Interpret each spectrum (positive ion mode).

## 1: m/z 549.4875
55.055   36 = C4H7+
57.071   100 = C4H9+
67.055   56 = C5H7+
69.070   68 = C5H9+
71.086   68 = C5H11+
81.070   85 = C6H9+
83.086   64 = C6H11+
85.102   44 = C6H13+
95.086   87 = C7H11+
97.102   39 = C7H13+
109.101   40 = C8H13+
121.101   30 = C9H13+
135.117   27 = C10H15+
549.488   44 = precursor
ID: The ion is C35H65O4+. Class: Glycerolipids. It comes off at 871 s.

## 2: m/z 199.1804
69.071   2
72.045   6 = C3H6NO+
74.097   100 = C4H12N+
83.086   7 = C6H11+
100.076   28 = C5H10NO+ (loss of C6H13N)
117.102   3
199.180   22 = precursor
ID: Ion C11H23N2O+, likely [M+H]+ of C11H22N2O; structure open. Class: Organic carbonic acids and derivatives. It comes off at 873 s.
Structure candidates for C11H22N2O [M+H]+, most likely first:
  3-cyclohexyl-1,1-diethylurea, CCN(CC)C(=O)NC1CCCCC1, p=20%
  other, p=80%

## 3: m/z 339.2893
55.055   53 = C4H7+
57.034   44 = C3H5O+
57.071   35 = C4H9+
67.055   38 = C5H7+
69.071   100 = C5H9+
71.086   27 = C5H11+
81.070   50 = C6H9+
83.086   86 = C6H11+
93.070   32 = C7H9+
95.086   61 = C7H11+
97.102   62 = C7H13+
109.102   33 = C8H13+
121.101   34 = C9H13+
339.289   59 = precursor
ID: The ion is C21H39O3+. Class: Glycerolipids. It comes off at 867 s.

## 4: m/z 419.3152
57.071   39 = C4H9+
71.086   80 = C5H11+
85.102   41 = C6H13+
101.940   3
149.023   100 = C8H5O3+
303.304   4
303.339   8
347.119   4
ID: Formula C26H42O4 ([M+H]+), rings plus double bonds: 6. No structure assigned. It comes off at 877 s.

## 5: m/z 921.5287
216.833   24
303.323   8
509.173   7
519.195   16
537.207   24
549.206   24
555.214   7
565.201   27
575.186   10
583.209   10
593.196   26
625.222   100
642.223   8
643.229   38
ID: No annotation. It comes off at 875 s.

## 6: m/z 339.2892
55.055   50 = C4H7+
57.034   41 = C3H5O+
57.071   38 = C4H9+
67.055   34 = C5H7+
69.070   100 = C5H9+
81.070   42 = C6H9+
83.086   67 = C6H11+
93.070   19 = C7H9+
95.086   58 = C7H11+
97.102   46 = C7H13+
109.102   30 = C8H13+
121.101   28 = C9H13+
135.117   22 = C10H15+
339.289   66 = precursor
ID: Ion C21H39O3+, likely [M+H-H2O]+ of C21H40O4; structure open. Class: Glycerolipids. It comes off at 856 s.

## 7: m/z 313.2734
57.034   38 = C3H5O+
57.071   100 = C4H9+
67.055   14 = C5H7+
69.070   15 = C5H9+
71.086   77 = C5H11+
81.070   25 = C6H9+
83.086   24 = C6H11+
85.102   47 = C6H13+
89.060   9
95.086   43 = C7H11+
97.102   14 = C7H13+
109.101   18 = C8H13+
216.952   14
313.274   54 = precursor
ID: The ion is C19H37O3+. Class: Glycerolipids. It comes off at 864 s.

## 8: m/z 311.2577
55.055   51 = C4H7+
57.034   46 = C3H5O+
57.071   30 = C4H9+
67.055   44 = C5H7+
69.070   100 = C5H9+
81.070   64 = C6H9+
83.086   77 = C6H11+
93.070   28 = C7H9+
95.086   54 = C7H11+
97.102   48 = C7H13+
109.102   20 = C8H13+
121.101   36 = C9H13+
135.117   27 = C10H15+
311.258   59 = precursor
ID: The ion is C19H35O3+. Class: Glycerolipids. It comes off at 870 s.

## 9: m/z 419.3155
57.071   48 = C4H9+
71.086   98 = C5H11+
85.102   53 = C6H13+
126.062   3
149.023   100 = C8H5O3+
236.773   4
303.323   7
ID: Formula C26H42O4 ([M+H]+), rings plus double bonds: 6. No structure assigned. It comes off at 860 s.

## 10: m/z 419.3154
50.009   3
57.071   53 = C4H9+
69.895   3
71.086   96 = C5H11+
85.102   51 = C6H13+
90.945   3
135.829   4
149.023   100 = C8H5O3+
202.841   4
217.041   24
303.308   4
303.340   4
389.398   4
ID: Best formula C26H42O4 as [M+H]+; not identified further. It comes off at 865 s.

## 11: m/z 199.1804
55.055   2
69.070   2
72.045   9 = C3H6NO+
74.097   100 = C4H12N+
83.086   9 = C6H11+
100.076   29 = C5H10NO+ (loss of C6H13N)
117.102   3
199.181   24 = precursor
ID: Ion C11H23N2O+, likely [M+H]+ of C11H22N2O; structure open. Class: Organic carbonic acids and derivatives. It comes off at 866 s.
Structure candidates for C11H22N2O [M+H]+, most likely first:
  3-cyclohexyl-1,1-diethylurea, CCN(CC)C(=O)NC1CCCCC1, p=20%
  other, p=80%

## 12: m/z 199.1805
55.055   3
69.070   3
72.045   7 = C3H6NO+
74.097   100 = C4H12N+
83.086   7 = C6H11+
100.076   28 = C5H10NO+ (loss of C6H13N)
199.180   26 = precursor
ID: Ion C11H23N2O+, likely [M+H]+ of C11H22N2O; structure open. Class: Organic carbonic acids and derivatives. It comes off at 861 s.
Structure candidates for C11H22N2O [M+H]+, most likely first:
  3-cyclohexyl-1,1-diethylurea, CCN(CC)C(=O)NC1CCCCC1, p=20%
  other, p=80%

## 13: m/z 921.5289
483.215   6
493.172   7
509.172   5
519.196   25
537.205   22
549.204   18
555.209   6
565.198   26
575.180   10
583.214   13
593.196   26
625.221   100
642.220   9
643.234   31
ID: Unassigned. It comes off at 869 s.

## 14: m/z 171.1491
55.055   10 = C4H7+
72.045   88 = C3H6NO+ (loss of C6H13N)
83.086   26 = C6H11+ (loss of C3H8N2O)
89.071   100 = C3H9N2O+ (loss of C6H10)
171.149   88 = precursor
ID: Ion C9H19N2O+, likely [M+H]+ of C9H18N2O; structure open. It comes off at 874 s.
Structure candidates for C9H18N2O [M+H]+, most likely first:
  3-Cyclohexyl-1,1-dimethylurea, CN(C)C(=O)NC1CCCCC1, p=28%
  other, p=72%

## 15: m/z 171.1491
55.055   9 = C4H7+
72.045   87 = C3H6NO+ (loss of C6H13N)
83.086   25 = C6H11+ (loss of C3H8N2O)
89.071   100 = C3H9N2O+ (loss of C6H10)
171.149   89 = precursor
ID: Ion C9H19N2O+, likely [M+H]+ of C9H18N2O; structure open. It comes off at 857 s.
Structure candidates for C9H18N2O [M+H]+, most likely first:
  3-Cyclohexyl-1,1-dimethylurea, CN(C)C(=O)NC1CCCCC1, p=28%
  other, p=72%

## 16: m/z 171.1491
55.055   10 = C4H7+
72.045   85 = C3H6NO+ (loss of C6H13N)
83.086   27 = C6H11+ (loss of C3H8N2O)
89.071   100 = C3H9N2O+ (loss of C6H10)
171.149   83 = precursor
ID: Ion C9H19N2O+, likely [M+H]+ of C9H18N2O; structure open. It comes off at 863 s.
Structure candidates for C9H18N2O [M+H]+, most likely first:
  3-Cyclohexyl-1,1-dimethylurea, CN(C)C(=O)NC1CCCCC1, p=28%
  other, p=72%

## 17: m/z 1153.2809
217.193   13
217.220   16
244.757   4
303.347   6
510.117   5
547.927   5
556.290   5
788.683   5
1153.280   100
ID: No annotation. It comes off at 859 s.

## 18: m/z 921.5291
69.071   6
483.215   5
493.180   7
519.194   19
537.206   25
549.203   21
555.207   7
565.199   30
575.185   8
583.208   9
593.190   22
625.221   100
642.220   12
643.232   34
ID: No annotation. It comes off at 864 s.

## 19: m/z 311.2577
55.055   46 = C4H7+
57.034   45 = C3H5O+
57.071   28 = C4H9+
67.055   41 = C5H7+
69.070   100 = C5H9+
81.070   64 = C6H9+
83.086   80 = C6H11+
93.070   27 = C7H9+
95.086   54 = C7H11+
97.102   48 = C7H13+
109.101   24 = C8H13+
121.101   38 = C9H13+
135.117   29 = C10H15+
311.258   72 = precursor
ID: The ion is C19H35O3+. Class: Glycerolipids. It comes off at 875 s.

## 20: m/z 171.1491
55.055   11 = C4H7+
72.045   90 = C3H6NO+ (loss of C6H13N)
83.086   20 = C6H11+ (loss of C3H8N2O)
89.071   100 = C3H9N2O+ (loss of C6H10)
171.149   89 = precursor
ID: Ion C9H19N2O+, likely [M+H]+ of C9H18N2O; structure open. It comes off at 868 s.
Structure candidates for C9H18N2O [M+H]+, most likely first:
  3-Cyclohexyl-1,1-dimethylurea, CN(C)C(=O)NC1CCCCC1, p=28%
  other, p=72%

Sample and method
MS platform: Q Exactive HF
Method: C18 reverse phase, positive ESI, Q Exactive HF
Run type: blank
Dataset: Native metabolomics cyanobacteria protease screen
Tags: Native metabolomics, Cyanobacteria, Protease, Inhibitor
